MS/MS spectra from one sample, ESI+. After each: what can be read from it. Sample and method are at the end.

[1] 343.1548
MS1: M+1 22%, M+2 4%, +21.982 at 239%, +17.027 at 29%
105.034 58% <C7H5O+>
163.076 100% <C10H11O2+ (loss of C10H12O3)>
240.233 30%
Annotation: The ion is C20H23O5+. Likely class: Benzene and substituted derivatives. Confidence 1.00. Retention 1.5 min. CE 27.5.

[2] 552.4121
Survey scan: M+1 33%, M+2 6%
83.086 15% <C6H11+>
89.060 52% <C4H9O2+>
95.086 15% <C7H11+>
107.086 19% <C8H11+>
109.102 11% <C8H13+>
121.102 19% <C9H13+>
133.086 58% <C6H13O3+>
135.117 100% <C10H15+>
149.118 9% <C7H17O3+>
149.133 14% <C11H17+>
177.113 16% <C8H17O4+>
191.180 23% <C14H23+>
195.123 18% <C8H19O5+>
239.150 18% <C10H23O6+>
Annotation: Best ion formula, uncertain: C28H58NO9+. Confidence 0.64. Retention 2.7 min. CE 27.5.

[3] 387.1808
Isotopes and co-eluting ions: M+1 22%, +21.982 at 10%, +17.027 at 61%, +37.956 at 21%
105.070 100% <C8H9+>
121.065 4% <C8H9O+>
Annotation: The ion is C22H27O6+. Confidence 0.99. Retention 1.0 min. CE 27.5.

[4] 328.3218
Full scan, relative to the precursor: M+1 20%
57.071 1% <C4H9+>
88.076 2%
89.060 1%
95.086 1% <C7H11+>
96.963 2%
97.102 1% <C7H13+>
98.985 3%
102.092 1%
106.087 3%
159.042 1%
184.206 4% <C12H26N+ (loss of C8H16O2)>
310.292 2%
310.311 3% <C20H40NO+ (loss of H2O)>
328.322 100% <C20H42NO2+ (precursor)>
Annotation: The ion is C20H42NO2+. Confidence 1.00. Retention 1.8 min. CE 27.5.

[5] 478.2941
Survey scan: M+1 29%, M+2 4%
62.061 26% <C2H8NO+>
66.066 21%
67.055 7% <C5H7+>
80.949 7%
81.070 10% <C6H9+>
95.086 10% <C7H11+>
96.963 9%
104.108 15% <C5H14NO+>
121.102 6% <C9H13+>
164.921 7%
184.074 8% <C5H15NO4P+>
306.280 11% <C20H36NO+ (loss of C3H9O6P)>
337.274 100% <C21H37O3+ (loss of C2H8NO4P)>
358.150 7%
Annotation: The ion is C23H45NO7P+. Likely class: Glycerophospholipids. Confidence 0.99. Retention 2.6 min. CE 27.5.

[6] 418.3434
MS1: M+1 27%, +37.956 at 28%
102.092 8% <C5H12NO+>
184.170 100% <C11H22NO+>
Annotation: Best ion formula, uncertain: C25H44N3O2+. Confidence 0.64. Retention 0.8 min. CE 27.5.

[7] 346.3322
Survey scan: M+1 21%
57.071 1% <C4H9+>
65.892 1%
71.086 1% <C5H11+>
85.102 1% <C6H13+>
88.076 1% <C4H10NO+>
102.092 2% <C5H12NO+>
118.087 4% <C5H12NO2+>
146.118 9% <C7H16NO2+>
164.129 2% <C7H18NO3+ (loss of C13H26)>
284.295 16% <C18H38NO+ (loss of C2H6O2)>
310.292 3%
328.322 2% <C20H42NO2+ (loss of H2O)>
346.332 100% <C20H44NO3+ (precursor)>
Annotation: Likely formula C20H43NO3 ([M+H]+, ion C20H44NO3+). Likely class: Organonitrogen compounds. Confidence 0.85. Retention 1.6 min. CE 27.5.
Structure candidates for C20H43NO3 [M+H]+, most likely first: CCCCCCCCCCCCCOCCCN(CCO)CCO (in silico): 12%; CC(C)CCCCCCCCCCOCCCN(CCO)CCO: 9%; none of these: 79%

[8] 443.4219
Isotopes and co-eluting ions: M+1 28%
65.899 6%
88.076 28% <C4H10NO+>
186.186 100% <C11H24NO+>
214.217 17% <C13H28NO+>
242.248 60% <C15H32NO+>
443.422 31% <C26H55N2O3+ (precursor)>
Annotation: C26H55N2O3+ fits the precursor and fragments; [M+H]+ of C26H54N2O3. Structure not assigned. Retention 2.9 min. CE 27.5.

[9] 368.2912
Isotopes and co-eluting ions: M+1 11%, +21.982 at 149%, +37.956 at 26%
65.924 24%
100.113 48% <C6H14N+>
101.060 65% <C5H9O2+>
129.092 18% <C7H13O2+>
142.123 38% <C8H16NO+>
156.139 52% <C9H18NO+>
164.921 29%
168.139 38% <C10H18NO+>
182.155 25% <C11H20NO+ (loss of C9H18N2O2)>
184.134 61% <C10H18NO2+ (loss of C10H20N2O)>
196.133 30% <C11H18NO2+ (loss of C9H20N2O)>
210.149 100% <C12H20NO2+ (loss of C8H18N2O)>
228.160 21% <C12H22NO3+ (loss of C8H16N2)>
368.291 23% <C20H38N3O3+ (precursor)>
Annotation: Formula C20H37N3O3 ([M+H]+), rings plus double bonds: 4. No structure assigned. Retention 0.9 min. CE 27.5.

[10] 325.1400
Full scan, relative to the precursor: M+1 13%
72.045 27% <C3H6NO+>
107.050 11% <C7H7O+>
141.066 6% <C6H9N2O2+ (loss of C9H12O4)>
159.077 100% <C6H11N2O3+ (loss of C9H10O3)>
Annotation: Likely formula C15H20N2O6 ([M+H]+, ion C15H21N2O6+). Confidence 0.85. Retention 1.1 min. CE 27.5.

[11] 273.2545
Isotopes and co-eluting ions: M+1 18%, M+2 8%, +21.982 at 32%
230.248 100% <C14H32NO+ (loss of HNCO)>
273.252 7% <C15H33N2O2+ (precursor)>
Annotation: The ion is C15H33N2O2+. Likely class: Carboxylic acids and derivatives. Confidence 0.97. Retention 2.1 min. CE 27.5.

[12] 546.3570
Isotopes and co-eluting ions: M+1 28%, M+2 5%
86.097 10% <C5H12N+>
104.108 70% <C5H14NO+>
184.074 100% <C5H15NO4P+>
528.346 5% <C28H51NO6P+ (loss of H2O)>
Annotation: LPC 20:3, C28H52NO7P, [M+H]+; lysophosphatidylcholine by its class-specific fragments. Double-bond position and branching are not determined. Retention 2.9 min. CE 27.5.

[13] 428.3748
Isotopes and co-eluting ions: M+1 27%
309.279 100% <C20H37O2+ (loss of C5H13NO2)>
428.374 13% <C25H50NO4+ (precursor)>
Annotation: The ion is C25H50NO4+. Confidence 0.99. Retention 3.1 min. CE 27.5.

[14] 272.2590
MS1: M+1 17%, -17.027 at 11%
57.071 4% <C4H9+>
58.066 9% <C3H8N+>
62.061 15% <C2H8NO+>
71.086 3% <C5H11+>
85.102 2% <C6H13+ (loss of C10H21NO2)>
88.076 5% <C4H10NO+ (loss of C12H24O)>
90.977 3%
96.964 3%
100.076 2% <C5H10NO+ (loss of C11H24O)>
104.071 16% <C4H10NO2+ (loss of C12H24)>
230.248 2% <C14H32NO+ (loss of C2H2O)>
254.248 21% <C16H32NO+ (loss of H2O)>
255.232 2% <C16H31O2+ (loss of NH3)>
272.259 100% <C16H34NO2+ (precursor)>
Annotation: Level 3: NAE 14:0 | C16H33NO2 | [M+H]+. Retention 2.8 min. CE 27.5.

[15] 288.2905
57.071 6% <C4H9+>
71.086 4% <C5H11+>
74.061 13%
88.076 34%
90.977 13%
96.963 3%
102.056 5%
106.087 16%
116.071 5%
120.066 12%
242.248 55% <C15H32NO+ (loss of C2H6O)>
270.243 7%
270.280 3% <C17H36NO+ (loss of H2O)>
288.290 100% <C17H38NO2+ (precursor)>
Annotation: The ion is C17H38NO2+. Confidence 1.00. Retention 1.3 min. CE 27.5.

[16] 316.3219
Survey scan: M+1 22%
62.061 1%
88.076 3%
96.964 2%
102.092 20%
106.087 3%
116.071 1%
123.117 5% <C9H15+ (loss of C10H27NO2)>
176.092 2%
180.895 2%
216.124 5%
274.107 1%
298.255 1%
298.312 3% <C19H40NO+ (loss of H2O)>
316.322 100% <C19H42NO2+ (precursor)>
Annotation: The ion is C19H42NO2+. Confidence 0.99. Retention 2.1 min. CE 27.5.

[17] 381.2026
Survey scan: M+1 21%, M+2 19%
72.045 15% <C3H6NO+>
141.066 4% <C6H9N2O2+>
149.060 4% <C9H9O2+>
159.077 100% <C6H11N2O3+>
Annotation: Likely formula C19H28N2O6 ([M+H]+, ion C19H29N2O6+). Confidence 0.77. Retention 1.1 min. CE 27.5.

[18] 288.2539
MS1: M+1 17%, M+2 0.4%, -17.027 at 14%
57.071 5% <C4H9+>
65.899 4%
71.086 4% <C5H11+>
88.076 4% <C4H10NO+>
90.977 26%
102.056 29% <C4H8NO2+ (loss of C12H26O)>
103.039 13% <C4H7O3+ (loss of C12H27N)>
106.087 6% <C4H12NO2+ (loss of C12H22O)>
120.066 16% <C4H10NO3+ (loss of C12H24)>
212.238 44% <C14H30N+ (loss of C2H4O3)>
230.248 72% <C14H32NO+ (loss of C2H2O2)>
242.248 9% <C15H32NO+ (loss of CH2O2)>
270.243 51% <C16H32NO2+ (loss of H2O)>
288.254 100% <C16H34NO3+ (precursor)>
Annotation: Likely formula C16H33NO3 ([M+H]+, ion C16H34NO3+). Confidence 0.97. Retention 2.2 min. CE 27.5.

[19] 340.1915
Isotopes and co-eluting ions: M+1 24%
69.071 8% <C5H9+>
84.081 10% <C5H10N+>
86.097 18% <C5H12N+>
96.964 13%
112.076 90% <C6H10NO+>
131.049 37% <C9H7O+>
138.092 11% <C8H12NO+>
155.144 10% <C10H19O+ (loss of C11H7NO2)>
161.060 59% <C10H9O2+ (loss of C11H17NO)>
164.107 9% <C10H14NO+ (loss of C11H12O2)>
179.131 100% <C11H17NO+•>
227.107 10% <C15H15O2+ (loss of C6H11NO)>
322.249 11%
340.191 70% <C21H26NO3+ (precursor)>
Annotation: The ion is C21H26NO3+. Likely class: Benzodioxoles. Confidence 0.99. Retention 1.5 min. CE 27.5.

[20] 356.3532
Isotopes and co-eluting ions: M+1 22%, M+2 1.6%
88.076 2% <C4H10NO+>
90.977 1%
96.965 1%
102.092 1% <C5H12NO+>
106.087 2% <C4H12NO2+>
220.935 1%
297.299 1%
338.342 4% <C22H44NO+ (loss of H2O)>
356.353 100% <C22H46NO2+ (precursor)>
Annotation: The ion is C22H46NO2+. Confidence 1.00. Retention 2.8 min. CE 27.5.
Structure candidates, most likely first: n-oleyldiethanolamine, CCCCCCCCC=CCCCCCCCCN(CCO)CCO as [M+H]+: 49%; 16-cyclohexylhexadecanoic acid, O=C(O)CCCCCCCCCCCCCCCC1CCCCC1 as [M+NH4]+: 14%; none of these: 37%

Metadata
Species: Homo sapiens
Acquired on: Thermo Q Exactive Orbitrap
Extract: acetonitrile phase (polar lipids)
Clinical group: healthy
Material: adipose tissue
Sample: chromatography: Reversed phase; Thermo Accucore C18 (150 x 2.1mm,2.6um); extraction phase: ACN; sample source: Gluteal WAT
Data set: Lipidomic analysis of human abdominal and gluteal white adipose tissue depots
